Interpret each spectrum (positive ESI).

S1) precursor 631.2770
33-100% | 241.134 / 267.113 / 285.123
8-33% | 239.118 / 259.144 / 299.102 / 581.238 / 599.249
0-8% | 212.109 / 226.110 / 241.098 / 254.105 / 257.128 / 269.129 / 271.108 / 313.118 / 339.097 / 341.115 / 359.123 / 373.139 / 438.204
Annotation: Likely formula C34H38N4O8 ([M+H]+, ion C34H39N4O8+). Retention 7.1 min.
Peak formulas, by exact mass: 599.249 C33H35N4O7+; 581.238 C33H33N4O6+; 299.102 C16H15N2O4+; 285.123 C16H17N2O3+; 269.129 C16H17N2O2+; 267.113 C16H15N2O2+; 259.144 C15H19N2O2+; 241.134 C15H17N2O+; 241.098 C14H13N2O2+; 239.118 C15H15N2O+

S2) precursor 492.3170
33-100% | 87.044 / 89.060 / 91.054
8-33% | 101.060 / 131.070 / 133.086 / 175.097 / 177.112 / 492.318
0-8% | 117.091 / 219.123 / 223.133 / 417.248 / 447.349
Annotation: Likely formula C24H42O9 ([M+NH4]+, ion C24H46NO9+). Retention 7.2 min.
Peak formulas, by exact mass: 492.318 C24H46NO9+ (precursor); 417.248 C21H37O8+; 177.112 C8H17O4+; 175.097 C8H15O4+; 133.086 C6H13O3+; 131.070 C6H11O3+; 101.060 C5H9O2+; 91.054 C7H7+; 89.060 C4H9O2+; 87.044 C4H7O2+

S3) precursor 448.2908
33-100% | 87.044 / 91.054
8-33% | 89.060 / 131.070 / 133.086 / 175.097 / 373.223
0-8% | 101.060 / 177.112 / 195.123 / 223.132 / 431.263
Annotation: Likely formula C22H38O8 ([M+NH4]+, ion C22H42NO8+). Retention 7.1 min.
Chance of each structure for C22H38O8 [M+NH4]+: OCCOCCOCCOCCOCCOCCOCCCOCc1ccccc1 (0.11); none of these (0.89)
Peak formulas, by exact mass: 373.223 C19H33O7+; 195.123 C8H19O5+; 177.112 C8H17O4+; 175.097 C8H15O4+; 133.086 C6H13O3+; 131.070 C6H11O3+; 101.060 C5H9O2+; 91.054 C7H7+; 89.060 C4H9O2+; 87.044 C4H7O2+

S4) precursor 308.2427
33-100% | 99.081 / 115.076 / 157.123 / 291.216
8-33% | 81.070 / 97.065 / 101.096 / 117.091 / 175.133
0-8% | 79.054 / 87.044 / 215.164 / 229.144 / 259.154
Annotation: Likely formula C15H30O5 ([M+NH4]+, ion C15H34NO5+). Retention 7.4 min.
Peak formulas, by exact mass: 291.216 C15H31O5+; 175.133 C9H19O3+; 157.123 C9H17O2+; 117.091 C6H13O2+; 115.076 C6H11O2+; 101.096 C6H13O+; 99.081 C6H11O+; 97.065 C6H9O+; 81.070 C6H9+

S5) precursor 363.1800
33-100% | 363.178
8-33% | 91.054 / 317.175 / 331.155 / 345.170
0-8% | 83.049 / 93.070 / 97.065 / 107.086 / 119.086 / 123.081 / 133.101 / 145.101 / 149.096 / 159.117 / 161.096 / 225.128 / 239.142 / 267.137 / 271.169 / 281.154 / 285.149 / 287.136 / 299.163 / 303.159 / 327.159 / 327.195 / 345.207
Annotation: Unknown. Retention 7.3 min.

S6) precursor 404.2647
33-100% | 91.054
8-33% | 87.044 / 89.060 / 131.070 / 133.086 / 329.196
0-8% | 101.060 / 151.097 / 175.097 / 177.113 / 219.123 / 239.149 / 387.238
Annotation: Likely formula C20H34O7 ([M+NH4]+, ion C20H38NO7+). Likely class: Benzene and substituted derivatives. Retention 7.0 min.
Peak formulas, by exact mass: 387.238 C20H35O7+; 329.196 C17H29O6+; 175.097 C8H15O4+; 151.097 C6H15O4+; 133.086 C6H13O3+; 131.070 C6H11O3+; 101.060 C5H9O2+; 91.054 C7H7+; 89.060 C4H9O2+; 87.044 C4H7O2+

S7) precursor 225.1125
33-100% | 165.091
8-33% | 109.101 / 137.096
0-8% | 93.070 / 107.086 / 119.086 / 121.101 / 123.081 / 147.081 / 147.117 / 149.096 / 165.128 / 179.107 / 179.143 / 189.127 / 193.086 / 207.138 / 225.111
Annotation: Likely formula C12H16O4 ([M+H]+, ion C12H17O4+). Retention 7.0 min.
Chance of each structure for C12H16O4 [M+H]+: COC(=O)C12CCC(C)(C(=O)C1=O)C2(C)C (0.25); CC(=O)OC1CC2C(=O)C(=O)C1(C)C2(C)C (0.25); methyl 5-methyl-2,6-dioxobicyclo[3.3.1]nonane-1-carboxylate, COC(=O)C12CCC(=O)C(C)(CCC1=O)C2 (0.12); C=C(C)C1(C(=O)OC)CCC(=O)C(C)C1=O (0.09); none of these (0.29)
Peak formulas, by exact mass: 225.111 C12H17O4+ (precursor); 165.091 C10H13O2+; 137.096 C9H13O+; 119.086 C9H11+; 109.101 C8H13+

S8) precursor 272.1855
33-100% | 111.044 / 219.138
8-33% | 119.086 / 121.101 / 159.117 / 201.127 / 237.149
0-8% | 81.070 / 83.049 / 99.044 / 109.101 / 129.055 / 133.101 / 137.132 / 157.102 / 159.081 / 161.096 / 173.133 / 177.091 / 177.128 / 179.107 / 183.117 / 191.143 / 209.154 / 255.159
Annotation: The ion is C14H26NO4+. Retention 7.0 min.
Peak formulas, by exact mass: 237.149 C14H21O3+; 219.138 C14H19O2+; 201.127 C14H17O+; 183.117 C14H15+; 179.107 C11H15O2+; 177.128 C12H17O+; 177.091 C11H13O2+; 161.096 C11H13O+; 159.117 C12H15+; 157.102 C12H13+; 137.132 C10H17+; 133.101 C10H13+; 129.055 C6H9O3+; 121.101 C9H13+; 119.086 C9H11+; 111.044 C6H7O2+; 99.044 C5H7O2+; 83.049 C5H7O+; 81.070 C6H9+

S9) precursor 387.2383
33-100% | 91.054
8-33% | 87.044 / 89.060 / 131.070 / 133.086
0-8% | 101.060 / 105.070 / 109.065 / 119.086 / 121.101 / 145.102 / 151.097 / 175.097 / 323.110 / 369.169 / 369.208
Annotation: The ion is C20H35O7+. Another ion of the same compound would help confirm this. Retention 7.0 min.
Peak formulas, by exact mass: 133.086 C6H13O3+; 131.070 C6H11O3+; 119.086 C9H11+; 91.054 C7H7+; 89.060 C4H9O2+; 87.044 C4H7O2+

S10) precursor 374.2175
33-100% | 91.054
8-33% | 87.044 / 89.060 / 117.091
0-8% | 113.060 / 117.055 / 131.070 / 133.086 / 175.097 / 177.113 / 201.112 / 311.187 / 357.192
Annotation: Likely formula C18H28O7 ([M+NH4]+, ion C18H32NO7+). Retention 7.1 min.
Chance of each structure for C18H28O7 [M+NH4]+: COC(=O)COCCOCCOCCOCCOCc1ccccc1 (0.08); O=C(CCOCCOCCOCCOCCO)OCc1ccccc1 (0.08); O=C(O)CCOCCOCCOCCOCCOCc1ccccc1 (0.08); none of these (0.76)
Peak formulas, by exact mass: 357.192 C18H29O7+; 133.086 C6H13O3+; 131.070 C6H11O3+; 117.091 C6H13O2+; 91.054 C7H7+; 89.060 C4H9O2+; 87.044 C4H7O2+

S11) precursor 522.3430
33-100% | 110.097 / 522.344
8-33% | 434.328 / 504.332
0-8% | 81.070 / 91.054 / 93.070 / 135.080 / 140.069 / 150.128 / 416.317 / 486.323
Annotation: The ion is C29H48NO7+. Retention 7.0 min.
Peak formulas, by exact mass: 522.344 C29H48NO7+ (precursor); 504.332 C29H46NO6+; 486.323 C29H44NO5+; 434.328 C26H44NO4+; 416.317 C26H42NO3+; 110.097 C7H12N+; 93.070 C7H9+; 91.054 C7H7+; 81.070 C6H9+

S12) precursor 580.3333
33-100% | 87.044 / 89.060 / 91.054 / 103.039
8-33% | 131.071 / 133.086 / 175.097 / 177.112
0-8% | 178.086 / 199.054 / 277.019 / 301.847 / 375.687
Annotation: Likely formula C27H46O12 ([M+NH4]+, ion C27H50NO12+). Retention 7.2 min.
Chance of each structure for C27H46O12 [M+NH4]+: O=C(O)COCCOCCOCCOCCOCCOCCOCCOCCOCCOCc1ccccc1 (0.48); O=C(COCCOCCOCCOCCOCCOCCOCCOCCOCCO)OCc1ccccc1 (in silico) (0.05); none of these (0.47)
Peak formulas, by exact mass: 277.019 C9H9O10+; 178.086 C10H12NO2+; 177.112 C8H17O4+; 175.097 C8H15O4+; 133.086 C6H13O3+; 131.071 C6H11O3+; 103.039 C4H7O3+; 91.054 C7H7+; 89.060 C4H9O2+; 87.044 C4H7O2+

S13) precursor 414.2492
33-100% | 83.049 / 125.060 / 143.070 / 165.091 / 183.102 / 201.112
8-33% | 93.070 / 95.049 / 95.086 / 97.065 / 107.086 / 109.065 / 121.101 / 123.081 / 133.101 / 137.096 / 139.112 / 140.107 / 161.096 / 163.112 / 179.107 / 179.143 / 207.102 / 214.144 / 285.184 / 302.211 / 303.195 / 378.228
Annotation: Likely formula C21H35NO7 ([M+H]+, ion C21H36NO7+). Retention 6.9 min.
Peak formulas, by exact mass: 378.228 C21H32NO5+; 303.195 C19H27O3+; 302.211 C19H28NO2+; 285.184 C19H25O2+; 214.144 C11H20NO3+; 207.102 C12H15O3+; 201.112 C10H17O4+; 183.102 C10H15O3+; 179.143 C12H19O+; 179.107 C11H15O2+; 165.091 C10H13O2+; 163.112 C11H15O+; 161.096 C11H13O+; 143.070 C7H11O3+; 140.107 C8H14NO+; 139.112 C9H15O+; 137.096 C9H13O+; 133.101 C10H13+; 125.060 C7H9O2+; 123.081 C8H11O+; 121.101 C9H13+; 109.065 C7H9O+; 107.086 C8H11+; 97.065 C6H9O+; 95.086 C7H11+; 95.049 C6H7O+; 93.070 C7H9+; 83.049 C5H7O+

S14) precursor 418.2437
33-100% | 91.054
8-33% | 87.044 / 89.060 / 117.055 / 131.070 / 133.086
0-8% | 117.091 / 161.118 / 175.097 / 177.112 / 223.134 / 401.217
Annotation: Likely formula C20H32O8 ([M+NH4]+, ion C20H36NO8+). Retention 7.2 min.
Chance of each structure for C20H32O8 [M+NH4]+: O=C(O)CCOCCOCCOCCOCCOCCOCc1ccccc1 (0.23); O=C(CCOCCOCCOCCOCCOCCO)OCc1ccccc1 (0.13); none of these (0.64)
Peak formulas, by exact mass: 401.217 C20H33O8+; 177.112 C8H17O4+; 175.097 C8H15O4+; 133.086 C6H13O3+; 131.070 C6H11O3+; 117.091 C6H13O2+; 117.055 C5H9O3+; 91.054 C7H7+; 89.060 C4H9O2+; 87.044 C4H7O2+

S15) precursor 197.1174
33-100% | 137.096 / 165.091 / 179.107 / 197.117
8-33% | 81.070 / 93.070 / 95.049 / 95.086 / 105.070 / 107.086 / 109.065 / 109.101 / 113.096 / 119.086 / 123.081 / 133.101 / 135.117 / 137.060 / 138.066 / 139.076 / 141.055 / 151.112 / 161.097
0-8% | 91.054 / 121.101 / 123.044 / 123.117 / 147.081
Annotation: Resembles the [M+H]+ spectrum of Methyl jasmonate (CCC=CCC1C(=O)CCC1CC(=O)OC, m/z 225.1485); the precursor differs by -C2H4. Formula C11H16O3, [M+H]+. The formula is firmer than the structure. Retention 6.5 min.
Peak formulas, by exact mass: 197.117 C11H17O3+ (precursor); 179.107 C11H15O2+; 165.091 C10H13O2+; 161.097 C11H13O+; 151.112 C10H15O+; 147.081 C10H11O+; 141.055 C7H9O3+; 137.096 C9H13O+; 137.060 C8H9O2+; 133.101 C10H13+; 123.117 C9H15+; 123.081 C8H11O+; 123.044 C7H7O2+; 121.101 C9H13+; 119.086 C9H11+; 109.101 C8H13+; 109.065 C7H9O+; 107.086 C8H11+; 105.070 C8H9+; 95.086 C7H11+; 95.049 C6H7O+; 93.070 C7H9+; 91.054 C7H7+; 81.070 C6H9+

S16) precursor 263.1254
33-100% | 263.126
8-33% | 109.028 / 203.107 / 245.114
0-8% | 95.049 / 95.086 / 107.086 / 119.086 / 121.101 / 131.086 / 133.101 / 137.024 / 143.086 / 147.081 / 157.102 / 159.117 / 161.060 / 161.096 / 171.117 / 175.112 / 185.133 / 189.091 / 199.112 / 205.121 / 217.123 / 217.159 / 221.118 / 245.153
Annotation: The ion is C13H20NaO4+. Another ion of the same compound would help confirm this. Retention 6.8 min.
Peak formulas, by exact mass: 263.126 C13H20NaO4+ (precursor); 221.118 C13H17O3+; 203.107 C13H15O2+; 189.091 C12H13O2+; 175.112 C12H15O+; 171.117 C13H15+; 161.096 C11H13O+; 161.060 C10H9O2+; 159.117 C12H15+; 157.102 C12H13+; 147.081 C10H11O+; 143.086 C11H11+; 137.024 C7H5O3+; 133.101 C10H13+; 131.086 C10H11+; 121.101 C9H13+; 119.086 C9H11+; 109.028 C6H5O2+; 107.086 C8H11+; 95.086 C7H11+; 95.049 C6H7O+

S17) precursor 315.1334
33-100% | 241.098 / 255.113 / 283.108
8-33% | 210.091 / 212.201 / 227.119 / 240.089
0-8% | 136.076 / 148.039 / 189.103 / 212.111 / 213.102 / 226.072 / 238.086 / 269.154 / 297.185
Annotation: The ion is C17H19N2O4+. Retention 7.2 min.
Peak formulas, by exact mass: 283.108 C16H15N2O3+; 255.113 C15H15N2O2+; 241.098 C14H13N2O2+; 240.089 C14H12N2O2+•; 238.086 C15H12NO2+; 227.119 C14H15N2O+; 210.091 C14H12NO+

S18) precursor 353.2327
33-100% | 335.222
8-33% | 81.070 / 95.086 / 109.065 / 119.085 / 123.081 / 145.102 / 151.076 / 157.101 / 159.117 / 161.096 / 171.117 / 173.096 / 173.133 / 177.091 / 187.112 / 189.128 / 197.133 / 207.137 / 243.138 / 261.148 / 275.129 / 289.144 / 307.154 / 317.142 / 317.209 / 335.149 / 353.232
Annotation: The ion is C20H33O5+. Retention 6.4 min.
Peak formulas, by exact mass: 353.232 C20H33O5+ (precursor); 335.222 C20H31O4+; 207.137 C13H19O2+; 189.128 C13H17O+; 187.112 C13H15O+; 177.091 C11H13O2+; 173.133 C13H17+; 173.096 C12H13O+; 171.117 C13H15+; 161.096 C11H13O+; 159.117 C12H15+; 157.101 C12H13+; 151.076 C9H11O2+; 145.102 C11H13+; 123.081 C8H11O+; 119.085 C9H11+; 109.065 C7H9O+; 95.086 C7H11+; 81.070 C6H9+

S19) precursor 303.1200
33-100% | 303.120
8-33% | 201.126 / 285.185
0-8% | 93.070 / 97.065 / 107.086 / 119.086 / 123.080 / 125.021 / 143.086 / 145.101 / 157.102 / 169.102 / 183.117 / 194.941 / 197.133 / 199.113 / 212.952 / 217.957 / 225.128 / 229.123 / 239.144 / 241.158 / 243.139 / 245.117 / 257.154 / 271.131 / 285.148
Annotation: The ion is C15H20NaO5+. Retention 6.6 min.
Peak formulas, by exact mass: 303.120 C15H20NaO5+ (precursor); 245.117 C15H17O3+; 229.123 C15H17O2+; 201.126 C12H18NaO+; 199.113 C14H15O+; 183.117 C14H15+; 169.102 C13H13+; 157.102 C12H13+; 145.101 C11H13+; 143.086 C11H11+; 125.021 C4H6NaO3+; 123.080 C8H11O+; 119.086 C9H11+; 107.086 C8H11+; 97.065 C6H9O+; 93.070 C7H9+

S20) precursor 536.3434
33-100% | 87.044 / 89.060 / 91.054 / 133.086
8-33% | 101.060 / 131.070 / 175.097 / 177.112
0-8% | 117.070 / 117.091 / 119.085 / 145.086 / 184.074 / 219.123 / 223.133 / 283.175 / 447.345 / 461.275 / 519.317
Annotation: Likely formula C26H46O10 ([M+NH4]+, ion C26H50NO10+). Retention 7.3 min.
Chance of each structure for C26H46O10 [M+NH4]+: OCCOCCOCCOCCOCCOCCOCCOCCOCCCOCc1ccccc1 (0.21); OCCOCCOCCOCCOCCOCCOCCOCCOCCOCCc1ccccc1 (0.05); COCCOCCOCCOCCOCCOCCOCCOCCOCCOCc1ccccc1 (0.03); none of these (0.71)
Peak formulas, by exact mass: 461.275 C23H41O9+; 177.112 C8H17O4+; 175.097 C8H15O4+; 133.086 C6H13O3+; 131.070 C6H11O3+; 117.091 C6H13O2+; 101.060 C5H9O2+; 91.054 C7H7+; 89.060 C4H9O2+; 87.044 C4H7O2+

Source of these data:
Organism: Pseudo-nitzschia delicatissima
MS platform: Q-Exactive
Run details: extract: filtered (DOM); material: culture dissolved organic matter
Project: Pseudonitzschia Metabolomes
